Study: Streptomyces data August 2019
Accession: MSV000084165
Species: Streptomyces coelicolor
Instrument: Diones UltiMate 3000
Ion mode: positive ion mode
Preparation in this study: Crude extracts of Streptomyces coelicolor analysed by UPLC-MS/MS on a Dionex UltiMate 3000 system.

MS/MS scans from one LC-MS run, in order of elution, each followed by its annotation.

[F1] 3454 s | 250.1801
DOMINANT (over 60%): 122.0599 [C7H8NO+] 232.1687 [C15H22NO+]
MAJOR (25 to 60%): 148.0751 [C9H10NO+]
MINOR (5 to 25%): 67.0550 [C5H7+] 81.0701 [C6H9+] 94.0657 [C6H8N+] 108.0440 [C6H6NO+] 110.0600 [C6H8NO+] 121.0648 [C8H9O+] 138.0911 [C8H12NO+] 204.1742 [C14H22N+] 209.1278 250.1787 [C15H24NO2+ precursor]
TRACE (up to 5%): 58.9646 61.0907 94.9045 95.9067 96.8982 97.0647 120.0802 [C8H10N+] 134.0597 [C8H8NO+] 163.0271 189.1689 190.1230 [C12H16NO+]
ID: Ion C15H24NO2+, likely [M+H]+ of C15H23NO2; structure open.

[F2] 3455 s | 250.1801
DOMINANT (over 60%): 122.0599 [C7H8NO+] 232.1686 [C15H22NO+]
MAJOR (25 to 60%): 148.0752 [C9H10NO+]
MINOR (5 to 25%): 81.0703 [C6H9+] 84.0447 [C4H6NO+] 94.0653 [C6H8N+] 108.0445 [C6H6NO+] 110.0601 [C6H8NO+] 121.0648 [C8H9O+] 138.0908 [C8H12NO+] 204.1744 [C14H22N+] 250.1793 [C15H24NO2+ precursor]
TRACE (up to 5%): 67.0551 106.9238 120.0807 [C8H10N+] 123.1165 [C9H15+] 134.0596 [C8H8NO+]
ID: Ion C15H24NO2+, likely [M+H]+ of C15H23NO2; structure open.

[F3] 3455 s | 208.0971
DOMINANT (over 60%): 120.0807 [C8H10N+ phenylalanine immonium]
MAJOR (25 to 60%): 166.0858 [C9H12NO2+]
MINOR (5 to 25%): 162.0904 [C10H12NO+]
TRACE (up to 5%): 84.9601 136.0755 148.0753 149.0588 [C9H9O2+] 190.1218
ID: Putatively N-acetylphenylalanine (C11H13NO3, [M+H]+): CC(=O)NC(Cc1ccccc1)C(=O)O. Compound class: Organic acids and derivatives / Carboxylic acids and derivatives.

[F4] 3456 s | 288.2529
DOMINANT (over 60%): 288.2523 [C16H34NO3+ precursor]
MAJOR (25 to 60%): 88.0760 [C4H10NO+] 199.0912 242.2471 [C15H32NO+]
MINOR (5 to 25%): 57.0706 [C4H9+] 74.0608 [C3H8NO+] 91.8771 120.0652 [C4H10NO3+] 137.8520 175.0217 224.1984
TRACE (up to 5%): 60.0146 78.9563 173.8105
ID: Ion C16H34NO3+, likely [M+H]+ of C16H33NO3; structure open. Class: Carboxylic acids and derivatives.
Possible structures for C16H33NO3 [M+H]+ (probability): 2-(dodecylamino)-4-hydroxybutanoic acid, CCCCCCCCCCCCNC(CCO)C(=O)O (14%) | 2-(2-hydroxyethylamino)tetradecanoic acid, CCCCCCCCCCCCC(NCCO)C(=O)O (6%) | something else (80%)

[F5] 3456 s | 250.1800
DOMINANT (over 60%): 122.0599 [C7H8NO+] 232.1688 [C15H22NO+]
MAJOR (25 to 60%): 148.0752 [C9H10NO+]
MINOR (5 to 25%): 67.0552 81.0704 [C6H9+] 94.0655 [C6H8N+] 108.0448 [C6H6NO+] 110.0604 [C6H8NO+] 121.0651 [C8H9O+] 138.0908 [C8H12NO+] 204.1731 [C14H22N+] 250.1783 [C15H24NO2+ precursor]
TRACE (up to 5%): 69.0289 79.0994 84.0450 85.1018 113.0963 120.0811 123.1172 126.9121 134.0602 [C8H8NO+] 141.1268 [C9H17O+] 162.0905 190.1231 191.9342
ID: Ion C15H24NO2+, likely [M+H]+ of C15H23NO2; structure open.

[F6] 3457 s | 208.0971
DOMINANT (over 60%): 120.0807 [C8H10N+ phenylalanine immonium]
MAJOR (25 to 60%): 166.0859 [C9H12NO2+]
MINOR (5 to 25%): 162.0909 [C10H12NO+]
TRACE (up to 5%): 131.0487 [C9H7O+] 136.0753 148.0753 190.1216
ID: [M+H]+, C11H13NO3, CC(=O)NC(Cc1ccccc1)C(=O)O, N-acetylphenylalanine [level 2]. Class: Organic acids and derivatives / Carboxylic acids and derivatives.

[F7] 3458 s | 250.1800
DOMINANT (over 60%): 122.0599 [C7H8NO+] 232.1687 [C15H22NO+]
MAJOR (25 to 60%): 148.0751 [C9H10NO+]
MINOR (5 to 25%): 67.0549 [C5H7+] 94.0654 [C6H8N+] 108.0447 [C6H6NO+] 110.0600 [C6H8NO+] 121.0651 [C8H9O+] 138.0910 [C8H12NO+] 141.1274 [C9H17O+] 204.1742 [C14H22N+] 250.1788 [C15H24NO2+ precursor]
TRACE (up to 5%): 81.0705 85.1016 120.0809 123.1170 134.0605 [C8H8NO+] 209.1280
ID: Ion C15H24NO2+, likely [M+H]+ of C15H23NO2; structure open.

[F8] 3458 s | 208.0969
DOMINANT (over 60%): 120.0806 [C8H10N+ phenylalanine immonium]
MAJOR (25 to 60%): 166.0856 [C9H12NO2+]
MINOR (5 to 25%): 162.0908 [C10H12NO+]
TRACE (up to 5%): 84.9601 136.0753 190.1224
ID: Neutral formula C11H13NO3 ([M+H]+); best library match N-acetylphenylalanine, SMILES CC(=O)NC(Cc1ccccc1)C(=O)O. Compound class: Organic acids and derivatives / Carboxylic acids and derivatives.

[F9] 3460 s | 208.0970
DOMINANT (over 60%): 120.0806 [C8H10N+ phenylalanine immonium]
MAJOR (25 to 60%): 166.0857 [C9H12NO2+]
MINOR (5 to 25%): 136.0753 162.0907 [C10H12NO+]
TRACE (up to 5%): 148.0743 149.0593 [C9H9O2+] 190.1217
ID: Neutral formula C11H13NO3 ([M+H]+); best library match N-acetylphenylalanine, SMILES CC(=O)NC(Cc1ccccc1)C(=O)O. Belongs to Organic acids and derivatives > Carboxylic acids and derivatives.

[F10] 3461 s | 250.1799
DOMINANT (over 60%): 122.0599 [C7H8NO+] 232.1686 [C15H22NO+]
MAJOR (25 to 60%): 148.0751 [C9H10NO+]
MINOR (5 to 25%): 67.0549 [C5H7+] 81.0704 [C6H9+] 94.0657 [C6H8N+] 108.0446 [C6H6NO+] 110.0604 [C6H8NO+] 121.0645 [C8H9O+] 138.0909 [C8H12NO+] 204.1745 [C14H22N+] 250.1794 [C15H24NO2+ precursor]
TRACE (up to 5%): 79.0548 84.0448 85.1015 123.1171 134.0597 141.1269 [C9H17O+] 162.0916 214.0045
ID: Ion C15H24NO2+, likely [M+H]+ of C15H23NO2; structure open.

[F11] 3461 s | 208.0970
DOMINANT (over 60%): 120.0807 [C8H10N+ phenylalanine immonium]
MAJOR (25 to 60%): 166.0857 [C9H12NO2+]
MINOR (5 to 25%): 136.0754 162.0908 [C10H12NO+]
TRACE (up to 5%): 190.1217
ID: [M+H]+, C11H13NO3, CC(=O)NC(Cc1ccccc1)C(=O)O, N-acetylphenylalanine [level 2]. (Organic acids and derivatives / Carboxylic acids and derivatives)

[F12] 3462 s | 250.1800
DOMINANT (over 60%): 122.0599 [C7H8NO+] 232.1687 [C15H22NO+]
MAJOR (25 to 60%): 148.0751 [C9H10NO+]
MINOR (5 to 25%): 67.0550 [C5H7+] 81.0706 [C6H9+] 94.0653 [C6H8N+] 108.0448 [C6H6NO+] 110.0605 [C6H8NO+] 138.0909 [C8H12NO+] 141.1273 [C9H17O+] 204.1740 [C14H22N+] 250.1792 [C15H24NO2+ precursor]
TRACE (up to 5%): 84.0454 85.1018 113.0962 120.0807 121.0647 [C8H9O+] 123.1168 134.0598 [C8H8NO+] 167.1431
ID: Ion C15H24NO2+, likely [M+H]+ of C15H23NO2; structure open.

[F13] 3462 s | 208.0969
DOMINANT (over 60%): 120.0807 [C8H10N+ phenylalanine immonium]
MAJOR (25 to 60%): 166.0858 [C9H12NO2+]
MINOR (5 to 25%): 162.0906 [C10H12NO+]
TRACE (up to 5%): 84.9601 135.0669 136.0756 149.0590 [C9H9O2+] 190.1215
ID: Putatively N-acetylphenylalanine (C11H13NO3, [M+H]+): C(c1ccccc1)C(NC(C)=O)C(=O)O. (Organic acids and derivatives / Carboxylic acids and derivatives)

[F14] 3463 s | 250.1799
DOMINANT (over 60%): 122.0599 [C7H8NO+] 232.1687 [C15H22NO+]
MAJOR (25 to 60%): 148.0752 [C9H10NO+]
MINOR (5 to 25%): 67.0549 [C5H7+] 81.0703 [C6H9+] 94.0654 [C6H8N+] 108.0445 [C6H6NO+] 110.0599 [C6H8NO+] 121.0646 [C8H9O+] 138.0909 [C8H12NO+] 204.1731 [C14H22N+] 250.1793 [C15H24NO2+ precursor]
TRACE (up to 5%): 123.1170 134.0595 141.1269 [C9H17O+]
ID: Ion C15H24NO2+, likely [M+H]+ of C15H23NO2; structure open.

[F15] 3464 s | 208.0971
DOMINANT (over 60%): 120.0807 [C8H10N+ phenylalanine immonium]
MAJOR (25 to 60%): 166.0856 [C9H12NO2+]
MINOR (5 to 25%): 162.0907 [C10H12NO+]
TRACE (up to 5%): 84.9601 136.0753 190.1218 208.0950 [C11H14NO3+ precursor]
ID: [M+H]+, C11H13NO3, CC(=O)NC(Cc1ccccc1)C(=O)O, N-acetylphenylalanine [level 2]. (Organic acids and derivatives / Carboxylic acids and derivatives)

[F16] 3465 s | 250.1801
DOMINANT (over 60%): 122.0599 [C7H8NO+] 232.1687 [C15H22NO+]
MAJOR (25 to 60%): 148.0751 [C9H10NO+]
MINOR (5 to 25%): 67.0548 [C5H7+] 81.0703 [C6H9+] 94.0656 [C6H8N+] 108.0446 [C6H6NO+] 110.0600 [C6H8NO+] 121.0642 [C8H9O+] 138.0910 [C8H12NO+] 204.1735 [C14H22N+]
TRACE (up to 5%): 113.0957 120.0806 123.1168 [C9H15+] 141.1266 [C9H17O+] 250.1794 [C15H24NO2+ precursor]
ID: Ion C15H24NO2+, likely [M+H]+ of C15H23NO2; structure open.

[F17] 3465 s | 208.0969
DOMINANT (over 60%): 120.0807 [C8H10N+ phenylalanine immonium]
MAJOR (25 to 60%): 166.0857 [C9H12NO2+]
MINOR (5 to 25%): 136.0757 162.0910 [C10H12NO+]
TRACE (up to 5%): 84.9603 190.1226
ID: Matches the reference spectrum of N-acetylphenylalanine. Formula C11H13NO3, ion [M+H]+, structure c1ccccc1CC(NC(C)=O)C(=O)O. Class: Carboxylic acids and derivatives.

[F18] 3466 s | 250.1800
DOMINANT (over 60%): 122.0599 [C7H8NO+] 232.1687 [C15H22NO+]
MAJOR (25 to 60%): 148.0751 [C9H10NO+]
MINOR (5 to 25%): 67.0549 [C5H7+] 81.0703 [C6H9+] 94.0654 [C6H8N+] 108.0447 [C6H6NO+] 110.0601 [C6H8NO+] 121.0646 [C8H9O+] 138.0908 [C8H12NO+] 204.1744 [C14H22N+] 250.1792 [C15H24NO2+ precursor]
TRACE (up to 5%): 84.0450 85.1015 96.0445 113.0956 120.0803 123.1166 134.0600 141.1268
ID: Ion C15H24NO2+, likely [M+H]+ of C15H23NO2; structure open.

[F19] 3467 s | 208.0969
DOMINANT (over 60%): 120.0806 [C8H10N+ phenylalanine immonium]
MAJOR (25 to 60%): 166.0856 [C9H12NO2+]
MINOR (5 to 25%): 162.0907 [C10H12NO+]
TRACE (up to 5%): 84.9603 136.0757 149.0596 [C9H9O2+] 190.1225
ID: Putatively N-acetylphenylalanine (C11H13NO3, [M+H]+): CC(=O)NC(Cc1ccccc1)C(=O)O. (Organic acids and derivatives / Carboxylic acids and derivatives)

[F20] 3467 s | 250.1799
DOMINANT (over 60%): 122.0599 [C7H8NO+] 232.1687 [C15H22NO+]
MAJOR (25 to 60%): 148.0752 [C9H10NO+]
MINOR (5 to 25%): 67.0549 [C5H7+] 81.0703 [C6H9+] 94.0654 [C6H8N+] 108.0448 [C6H6NO+] 110.0600 [C6H8NO+] 121.0649 [C8H9O+] 138.0910 [C8H12NO+] 204.1741 [C14H22N+] 250.1801 [C15H24NO2+ precursor]
TRACE (up to 5%): 79.0548 84.0449 85.1021 96.0447 120.0811 123.1171 141.1272 162.0908
ID: Ion C15H24NO2+, likely [M+H]+ of C15H23NO2; structure open.

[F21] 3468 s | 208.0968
DOMINANT (over 60%): 120.0806 [C8H10N+ phenylalanine immonium]
MAJOR (25 to 60%): 166.0856 [C9H12NO2+]
MINOR (5 to 25%): 162.0907 [C10H12NO+]
TRACE (up to 5%): 91.8781 103.0545 [C8H7+] 136.0751
ID: Putatively N-acetylphenylalanine (C11H13NO3, [M+H]+): OC(=O)C(Cc1ccccc1)NC(C)=O. Class: Organic acids and derivatives / Carboxylic acids and derivatives.

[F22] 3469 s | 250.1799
DOMINANT (over 60%): 122.0599 [C7H8NO+] 232.1686 [C15H22NO+]
MAJOR (25 to 60%): 148.0750 [C9H10NO+]
MINOR (5 to 25%): 81.0705 [C6H9+] 94.0653 [C6H8N+] 108.0444 [C6H6NO+] 110.0603 [C6H8NO+] 121.0645 [C8H9O+] 138.0913 [C8H12NO+] 204.1740 [C14H22N+] 250.1792 [C15H24NO2+ precursor]
TRACE (up to 5%): 57.0343 67.0549 [C5H7+] 91.8766 93.0701 120.0806 123.1166 134.0597 141.1264 177.9954 180.8521 188.9843
ID: Ion C15H24NO2+, likely [M+H]+ of C15H23NO2; structure open.
